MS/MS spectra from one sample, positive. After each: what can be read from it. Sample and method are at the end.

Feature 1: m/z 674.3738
    79.0548 (21) [C6H7+]
    81.0341 (31) [C5H5O+]
    81.0705 (13) [C6H9+]
    83.0860 (22) [C6H11+]
    91.0547 (35) [C7H7+]
    93.0702 (14) [C7H9+]
    95.0495 (20) [C6H7O+]
    105.0702 (17) [C8H9+]
    107.0493 (10) [C7H7O+]
    119.0860 (18) [C9H11+]
    129.0697 (14) [C10H9+]
    131.0856 (20) [C10H11+]
    133.1012 (35) [C10H13+]
    147.1167 (22) [C11H15+]
    157.1011 (33) [C12H13+]
    175.1117 (31) [C12H15O+]
    193.1221 (60) [C12H17O2+]
    211.1326 (41) [C12H19O3+]
    267.1587 (100) [C15H23O4+]
    285.1694 (16) [C15H25O5+]
    459.2734 (77)
    477.2835 (26) [C27H41O7+ (loss of C6H15NO6)]
Result: C33H56NO13+; most likely C33H52O13 as [M+NH4]+. No structure assigned. tR 274 s.

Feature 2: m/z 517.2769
    87.0575 (2)
    163.0754 (2) [C10H11O2+]
    233.1147 (6) [C12H18NaO3+]
    251.1249 (17) [C12H20NaO4+]
    289.1421 (10) [C15H22NaO4+]
    307.1519 (9) [C15H24NaO5+]
    309.8327 (3)
    309.8628 (3)
    517.2772 (100) [C27H42NaO8+ precursor]
Result: C27H42NaO8+; most likely C27H42O8 as [M+Na]+. No structure assigned. tR 313 s.

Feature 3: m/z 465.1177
    153.0181 (28) [C7H5O4+]
    238.1424 (3)
    250.1781 (7)
    251.0704 (3)
    253.0856 (17) [C16H13O3+]
    279.0650 (6) [C17H11O4+ (loss of C8H10O5)]
    281.0820 (5) [C17H13O4+ (loss of C8H8O5)]
    323.0534 (26)
    324.0617 (21) [C18H12O6+•]
    345.0758 (11) [C21H13O5+ (loss of C4H8O4)]
    348.0621 (10)
    359.0910 (13) [C22H15O5+ (loss of C3H6O4)]
    361.0710 (11) [C21H13O6+ (loss of C4H8O3)]
    362.0794 (7)
    363.0859 (100) [C21H15O6+ (loss of C4H6O3)]
    377.1021 (45) [C22H17O6+ (loss of C3H4O3)]
    387.0868 (12) [C23H15O6+ (loss of C2H6O3)]
    391.0809 (4) [C22H15O7+ (loss of C3H6O2)]
    405.0970 (13) [C23H17O7+ (loss of C2H4O2)]
    433.0908 (45) [C24H17O8+ (loss of CH4O)]
    437.1239 (16) [C24H21O8+ (loss of CO)]
    465.1175 (39) [C25H21O9+ precursor]
Result: The ion is C25H21O9+. tR 281 s.

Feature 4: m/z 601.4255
    81.0706 (8) [C6H9+]
    91.0548 (8) [C7H7+]
    93.0704 (15) [C7H9+]
    95.0860 (13) [C7H11+]
    105.0703 (18) [C8H9+]
    107.0858 (15) [C8H11+]
    109.1015 (9) [C8H13+]
    119.0855 (24) [C9H11+]
    121.1014 (14) [C9H13+]
    133.1015 (10) [C10H13+]
    135.1169 (8) [C10H15+]
    137.0958 (13) [C9H13O+]
    145.1012 (19) [C11H13+]
    147.0800 (25) [C10H11O+]
    157.1014 (10) [C12H13+]
    159.1167 (15) [C12H15+]
    161.1326 (7) [C12H17+]
    163.1118 (12) [C11H15O+]
    165.0908 (80) [C10H13O2+]
    181.1227 (9) [C11H17O2+]
    203.1435 (18) [C14H19O+]
    221.1532 (100) [C14H21O2+]
Result: The ion is C40H57O4+. Likely class: Prenol lipids. tR 592 s.

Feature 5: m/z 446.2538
    91.0547 (4)
    107.0858 (10) [C8H11+]
    111.0443 (2)
    119.0857 (100) [C9H11+]
    129.0548 (3)
    135.0805 (30) [C9H11O+]
    415.2101 (2)
Result: C25H36NO6+; most likely C25H32O6 as [M+NH4]+. No structure assigned. tR 319 s.
Structure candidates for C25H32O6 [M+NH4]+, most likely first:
  Cc1ccc(C2OC(C(O)CO)C3OC(c4ccc(C)c(C)c4)OC(C)C3O2)cc1C: 0.13
  Cc1ccc(C2OC3COC(c4ccc(C(C)C)cc4)OC3C(C(O)CO)O2)cc1C: 0.09
  Cc1ccc(C2OCC3OC(c4ccc(C(C)C)cc4)OC(C(O)CO)C3O2)cc1C: 0.05
  not listed: 0.73

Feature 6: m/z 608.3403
    202.0991 (4) [C13H14O2+•]
    300.1400 (9)
    339.8457 (4)
    358.7764 (5)
    398.2145 (37) [C18H33NNaO7+]
    510.2690 (19)
    608.3409 (100) [C30H51NNaO10+ precursor]
Result: The ion is C30H51NNaO10+. Another ion of the same compound would help confirm this. tR 278 s.

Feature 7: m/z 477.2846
    79.0548 (37) [C6H7+]
    81.0340 (47) [C5H5O+]
    81.0705 (23) [C6H9+]
    83.0861 (41) [C6H11+]
    91.0548 (26) [C7H7+]
    93.0702 (30) [C7H9+]
    95.0496 (32) [C6H7O+]
    97.1015 (43) [C7H13+]
    105.0701 (24) [C8H9+]
    107.0857 (25) [C8H11+]
    119.0857 (26) [C9H11+]
    121.0650 (24) [C8H9O+]
    125.0962 (46) [C8H13O+]
    157.1011 (22) [C12H13+]
    189.1121 (23) [C9H17O4+]
    193.1220 (41) [C12H17O2+]
    227.1265 (30)
    267.1586 (100) [C15H23O4+]
    349.2151 (24) [C24H29O2+ (loss of C3H12O5)]
    367.2264 (56) [C24H31O3+ (loss of C3H10O4)]
    385.2370 (86) [C24H33O4+ (loss of C3H8O3)]
    459.2736 (83) [C27H39O6+ (loss of H2O)]
Result: The ion is C27H41O7+. tR 253 s.

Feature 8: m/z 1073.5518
    83.0497 (33) [C5H7O+]
    85.0289 (100) [C4H5O2+]
    97.0287 (22) [C5H5O2+]
    111.0443 (41) [C6H7O2+]
    115.0392 (12) [C5H7O3+]
    129.0547 (43) [C6H9O3+]
    147.0650 (14) [C6H11O4+]
    159.1169 (15) [C12H15+]
    177.1632 (12) [C13H21+]
    187.1480 (20) [C14H19+]
    189.1635 (20) [C14H21+]
    201.1638 (14) [C15H21+]
    203.1793 (15) [C15H23+]
    217.1584 (13) [C15H21O+]
    235.1687 (15) [C15H23O2+]
    239.0907 (15) [C12H15O5+]
    293.1223 (16) [C12H21O8+]
    405.3145 (31) [C29H41O+]
    423.3260 (13) [C29H43O2+]
    433.3099 (15) [C30H41O2+]
    451.3197 (27) [C30H43O3+]
    469.3304 (23) [C30H45O4+]
Result: The ion is C53H85O22+. tR 239 s.

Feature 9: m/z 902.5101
    79.0548 (14) [C6H7+]
    81.0340 (9) [C5H5O+]
    81.0704 (25) [C6H9+]
    85.0289 (14) [C4H5O2+]
    91.0394 (11) [C3H7O3+]
    93.0703 (20) [C7H9+]
    95.0860 (21) [C7H11+]
    107.0858 (13) [C8H11+]
    109.1014 (10) [C8H13+]
    119.0858 (11) [C9H11+]
    121.1016 (20) [C9H13+]
    131.0856 (12) [C10H11+]
    135.1166 (21) [C10H15+]
    145.1012 (25) [C11H13+]
    147.1172 (10) [C11H15+]
    163.1116 (28) [C11H15O+]
    209.1174 (11) [C12H17O3+]
    227.1276 (12) [C12H19O4+]
    261.2213 (13) [C18H29O+]
    283.1535 (100) [C15H23O5+]
    335.2578 (61) [C21H35O3+]
    543.3698 (17) [C33H51O6+]
Result: C45H76NO17+; most likely C45H72O17 as [M+NH4]+. No structure assigned. tR 377 s.

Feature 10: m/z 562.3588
    79.0548 (6) [C6H7+]
    81.0340 (35) [C5H5O+]
    83.0861 (19) [C6H11+]
    91.0547 (11) [C7H7+]
    93.0705 (6) [C7H9+]
    95.0496 (16) [C6H7O+]
    105.0702 (8) [C8H9+]
    111.0807 (7) [C7H11O+]
    119.0859 (7) [C9H11+]
    131.0857 (6) [C10H11+]
    133.1014 (8) [C10H13+]
    147.1169 (7) [C11H15+]
    157.1011 (11) [C12H13+]
    175.1111 (12) [C12H15O+]
    193.1221 (33) [C12H17O2+]
    211.1323 (16) [C12H19O3+]
    267.1588 (100) [C15H23O4+]
    285.1693 (13) [C15H25O5+]
    367.2272 (7)
    385.2375 (10)
    459.2736 (32) [C27H39O6+ (loss of CH13NO4)]
    477.2840 (18) [C27H41O7+ (loss of CH11NO3)]
Result: C28H52NO10+; most likely C28H48O10 as [M+NH4]+. No structure assigned. tR 283 s.

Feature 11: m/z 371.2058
    81.0339 (5) [C5H5O+]
    85.0289 (48) [C4H5O2+]
    95.0496 (7) [C6H7O+]
    97.0288 (20) [C5H5O2+]
    99.0443 (4)
    109.0285 (6) [C6H5O2+]
    109.0652 (4) [C7H9O+]
    123.0807 (9) [C8H11O+]
    127.0390 (20) [C6H7O3+]
    133.1011 (4) [C10H13+]
    135.0803 (24) [C9H11O+]
    145.0494 (19) [C6H9O4+]
    147.1164 (6) [C11H15+]
    149.0597 (6) [C9H9O2+]
    165.1272 (58) [C11H17O+]
    177.0543 (13) [C10H9O3+ (loss of C9H22O4)]
    191.0703 (6) [C11H11O3+ (loss of C8H20O4)]
    191.1428 (100) [C13H19O+ (loss of C6H12O6)]
    193.1585 (8) [C13H21O+ (loss of C6H10O6)]
    195.0648 (4) [C10H11O4+ (loss of C9H20O3)]
    209.1533 (9) [C13H21O2+ (loss of C6H10O5)]
    371.2056 (27) [C19H31O7+ precursor]
Result: The ion is C19H31O7+. tR 245 s.

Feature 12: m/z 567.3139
    79.0548 (1)
    81.0340 (1) [C5H5O+]
    81.0704 (1) [C6H9+]
    83.0861 (1)
    85.0290 (1)
    91.0547 (1) [C7H7+]
    93.0708 (1)
    95.0496 (1)
    105.0704 (1)
    119.0858 (1) [C9H11+]
    131.0860 (1)
    147.1170 (1)
    149.0966 (1)
    157.1012 (1) [C12H13+]
    193.1230 (1) [C12H17O2+]
    233.1134 (2)
    251.1254 (3) [C12H20NaO4+]
    259.0974 (1)
    283.1511 (24) [C13H24NaO5+]
    307.1509 (3) [C15H24NaO5+]
    339.1773 (11) [C16H28NaO6+]
    567.3139 (100) [C28H48NaO10+ precursor]
Result: C28H48NaO10+; most likely C28H48O10 as [M+Na]+. No structure assigned. tR 283 s.

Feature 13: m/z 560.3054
    79.0547 (49) [C6H7+]
    81.0704 (32) [C6H9+]
    91.0548 (11) [C7H7+]
    93.0703 (60) [C7H9+]
    95.0861 (25) [C7H11+]
    105.0703 (12) [C8H9+]
    107.0858 (45) [C8H11+]
    109.1015 (16) [C8H13+]
    119.0857 (16) [C9H11+]
    121.1013 (52) [C9H13+]
    131.0858 (7) [C10H11+]
    133.1013 (20) [C10H13+]
    135.1168 (69) [C10H15+]
    145.1012 (15) [C11H13+]
    147.1172 (11) [C11H15+]
    149.1323 (40) [C11H17+]
    157.1008 (7) [C12H13+]
    159.1169 (11) [C12H15+]
    163.1480 (14) [C12H19+]
    173.1324 (11) [C13H17+]
    259.2057 (9) [C18H27O+]
    277.2158 (100) [C18H29O2+]
Result: C27H46NO11+; most likely C27H42O11 as [M+NH4]+. No structure assigned. Likely class: Fatty Acyls. tR 288 s.

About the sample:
Source: Stachytarpheta cayennensis
Acquired on: Q Exactive
Preparation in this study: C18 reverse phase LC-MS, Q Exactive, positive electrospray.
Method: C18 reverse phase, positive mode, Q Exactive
Extract: methanol-water (4:1)
Material: plant
Latitude and longitude as deposited: 21.62 N, 158.01 W
Project: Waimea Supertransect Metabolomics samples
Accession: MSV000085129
